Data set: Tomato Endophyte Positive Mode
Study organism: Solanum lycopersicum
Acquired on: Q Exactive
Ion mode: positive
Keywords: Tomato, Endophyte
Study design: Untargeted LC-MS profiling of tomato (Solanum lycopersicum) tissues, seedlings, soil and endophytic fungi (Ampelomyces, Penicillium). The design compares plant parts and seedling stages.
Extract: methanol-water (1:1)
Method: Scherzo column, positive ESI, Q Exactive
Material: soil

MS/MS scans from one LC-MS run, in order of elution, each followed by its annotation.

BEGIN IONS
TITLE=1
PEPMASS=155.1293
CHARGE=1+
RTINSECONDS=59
72.9376 10
74.0968 14
83.0608 11
84.9599 17
85.0762 492 C4H9N2+
100.0244 12
105.0035 14
109.0649 12
112.0871 681 C5H10N3+
116.9861 13
128.0189 11
131.0191 37
132.0206 11
145.0348 21
155.1293 999 C7H15N4+ (precursor)
END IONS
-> Ion C7H15N4+, likely [M+H]+ of C7H14N4; structure open. Estimated probability 0.97.
Possible structures (probability): 0.39 1,3,6,8-tetrazatricyclo[4.3.1.13,8]undecane, C1CN2CN3CN1CN(C2)C3 as [M+H]+; 0.08 2-methyl-1,3,5,7-tetrazatricyclo[3.3.1.13,7]decane, CC1N2CN3CN(C2)CN1C3 as [M+H]+; 0.05 1-methyl-3,5,7-triaza-1-azoniatricyclo[3.3.1.13,7]decane, C[N+]12CN3CN(CN(C3)C1)C2 as [M]+; 0.48 not listed

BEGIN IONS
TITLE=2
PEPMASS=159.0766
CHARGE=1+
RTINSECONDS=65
70.0655 26
72.0448 79 C3H6NO+
72.9376 12
83.0606 184 C4H7N2+
84.0446 79 C4H6NO+
89.0712 11 C3H9N2O+
90.9479 8
95.0605 20 C5H7N2+
96.0445 24 C5H6NO+
99.0553 14 C4H7N2O+
100.0394 17 C4H6NO2+
113.0710 674 C5H9N2O+
117.0659 49 C4H9N2O2+
128.9508 27
135.9454 15
146.9615 15
153.9563 9
159.0767 999 C6H11N2O3+ (precursor)
END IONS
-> C6H10N2O3, seen as [M+H]+. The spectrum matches 5-hydroxyectoine, CC1=NC(C(=O)O)C(O)CN1 (MSI level 2). Regioisomers cannot be ruled out by MS2. (Carboxylic acids and derivatives)

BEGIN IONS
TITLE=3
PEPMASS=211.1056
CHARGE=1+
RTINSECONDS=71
73.0288 14
85.0287 17
98.9756 20
108.0422 262 C4H7NNaO+
116.9862 16
124.0371 999 C4H7NNaO2+
134.9962 16
152.0321 721 C5H7NNaO3+
211.1055 509 C8H16N2NaO3+ (precursor)
END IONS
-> Ion C8H16N2NaO3+, likely [M+Na]+ of C8H16N2O3; structure open. Likely class: Carboxylic acids and derivatives. Estimated probability 0.98.
Possible structures for C8H16N2O3 [M+Na]+ (probability): 0.25 DIBOA tetrahexose, C[N+](C)(C)C(CCC(N)=O)C(=O)[O-]; 0.75 not listed

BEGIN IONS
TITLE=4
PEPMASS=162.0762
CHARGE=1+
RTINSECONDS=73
84.0446 999 C4H6NO+
85.0287 18 C4H5O2+
98.0602 29 C5H8NO+
99.0440 15 C5H7O2+
102.0550 22 C4H8NO2+ (piece *CCC(N)C(=O)O)
116.0707 493 C5H10NO2+
130.0500 218 C5H8NO3+
144.0657 11 C6H10NO3+
145.0500 101 C6H9O4+
162.0767 56 C6H12NO4+ (precursor)
END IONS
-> [M+H]+, C6H11NO4, COC(=O)CCC(N)C(=O)O, Glutamic acid gamma methyl ester [level 2]

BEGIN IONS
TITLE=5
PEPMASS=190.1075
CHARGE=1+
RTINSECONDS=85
85.0286 467 C4H5O2+
88.0760 27 C4H10NO+
98.0602 91 C5H8NO+
103.0391 17
126.0551 119 C6H8NO2+
128.9862 18
131.0342 156 C5H7O4+
144.0657 24 C6H10NO3+
144.1024 18
146.9965 74
162.0921 21
166.9456 82
171.0268 19
172.0968 72 C8H14NO3+
184.9566 262
185.0293 111
186.9357 60
190.1076 999 C8H16NO4+ (precursor)
END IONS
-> Ion formula C8H16NO4+; adduct and structure open. Estimated probability 0.99.

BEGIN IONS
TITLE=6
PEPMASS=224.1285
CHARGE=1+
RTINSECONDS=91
79.0545 172 C6H7+
91.0544 194 C7H7+
93.0700 504 C7H9+
95.0492 50 C6H7O+
113.0955 14
119.0496 143 C8H7O+
121.0650 238 C8H9O+
128.9511 14
132.9593 16
146.9613 22
155.9751 54
165.0549 313 C9H9O3+
177.9568 15
178.0861 24 C10H12NO2+
200.9718 22
201.0085 23
201.9237 18
224.1286 999 C12H18NO3+ (precursor)
END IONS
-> Ion formula C12H18NO3+; adduct and structure open. Estimated probability 1.00.
Possible structures for C12H18NO3 [M]+ (probability): 0.10 tyrosine betaine, C[N+](C)(C)C(Cc1ccc(O)cc1)C(=O)O; 0.05 C[N+](C)(C)CC(OC(=O)O)c1ccccc1 (in silico); 0.85 not listed

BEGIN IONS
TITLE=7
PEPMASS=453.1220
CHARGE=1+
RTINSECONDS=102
85.0285 53 C4H5O2+
129.0161 123 C3H6NaO4+
176.0671 26
185.0425 47 C6H10NaO5+
221.7567 23
291.0679 261 C9H16NaO9+
347.0956 326 C12H20NaO10+
364.6983 27
453.1228 999 C15H26NaO14+ (precursor)
END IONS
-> Ion C15H26NaO14+, likely [M+Na]+ of C15H26O14; structure open. Estimated probability 0.98.
Possible structures for C15H26O14 [M+Na]+ (probability): 0.07 A-Mannopyranosyl-(1->2)-a-glucopyran, O=C(O)C(CO)OC1OC(CO)C(O)C(O)C1OC1OC(CO)C(O)C(O)C1O; 0.05 2-O-[alpha-glucosyl-(1->6)-glucosyl]-glyceric acid, O=C(O)C(CO)OC1OC(COC2OC(CO)C(O)C(O)C2O)C(O)C(O)C1O; 0.88 not listed

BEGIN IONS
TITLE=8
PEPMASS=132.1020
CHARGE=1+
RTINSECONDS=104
71.9297 47
72.9306 33
72.9375 170
86.0966 999 C5H12N+
87.0442 45 C4H7O2+
90.9035 47
90.9479 141
97.0079 54
99.0034 125
107.9507 38
108.9510 30
108.9585 70
113.9638 81
115.0755 13
122.0195 209
125.9612 82
126.9617 57
132.1019 48 C6H14NO2+ (precursor)
END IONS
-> Ion C6H14NO2+, likely [M+H]+ of C6H13NO2; structure open. Likely class: Carboxylic acids and derivatives. Estimated probability 0.95.
Possible structures for C6H13NO2 [M+H]+ (probability): 0.21 Leucine, CC(C)CC(N)C(=O)O; 0.12 Isoleucine, CCC(C)C(N)C(=O)O; 0.05 Norleucine, CCCCC(N)C(=O)O; 0.62 not listed

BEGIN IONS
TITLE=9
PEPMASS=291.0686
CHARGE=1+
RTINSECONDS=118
81.0701 12
85.0288 13
121.1009 22
129.0159 496 C3H6NaO4+
135.1170 22
185.0428 237 C6H10NaO5+
201.0881 20
291.0687 999 C9H16NaO9+ (precursor)
END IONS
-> Ion C9H16NaO9+, likely [M+Na]+ of C9H16O9; structure open. Estimated probability 0.99.
Possible structures for C9H16O9 [M+Na]+ (probability): 0.16 2-(beta-mannosyl)-glyceric acid, O=C(O)C(CO)OC1OC(CO)C(O)C(O)C1O; 0.04 beta-mannosylglycerate, O=C(OC1OC(CO)C(O)C(O)C1O)C(O)CO; 0.80 not listed

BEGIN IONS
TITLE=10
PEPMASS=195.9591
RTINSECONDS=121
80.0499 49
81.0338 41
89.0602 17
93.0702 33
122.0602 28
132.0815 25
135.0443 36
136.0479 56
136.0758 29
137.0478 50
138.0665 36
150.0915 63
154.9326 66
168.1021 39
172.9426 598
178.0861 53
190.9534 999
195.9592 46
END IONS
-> No confident match or formula.

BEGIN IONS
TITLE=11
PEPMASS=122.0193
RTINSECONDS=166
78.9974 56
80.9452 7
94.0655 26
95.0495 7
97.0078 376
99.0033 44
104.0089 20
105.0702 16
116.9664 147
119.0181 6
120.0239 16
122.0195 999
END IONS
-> Unassigned.

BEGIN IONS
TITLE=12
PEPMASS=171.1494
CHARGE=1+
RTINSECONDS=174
72.0448 842 C3H6NO+
83.0860 221 C6H11+
89.0712 999 C3H9N2O+
97.0649 48 C6H9O+
107.9507 129
111.0444 54
112.0760 34
125.0598 53
125.9613 194
128.9511 128
130.9668 148
143.0019 47
146.9616 133
146.9963 40
148.9772 412
153.0555 36
161.0120 55
171.1495 906 C9H19N2O+ (precursor)
END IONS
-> Ion C9H19N2O+, likely [M+H]+ of C9H18N2O; structure open. Estimated probability 0.95.
Possible structures for C9H18N2O [M+H]+ (probability): 0.27 3-Cyclohexyl-1,1-dimethylurea, CN(C)C(=O)NC1CCCCC1; 0.73 not listed
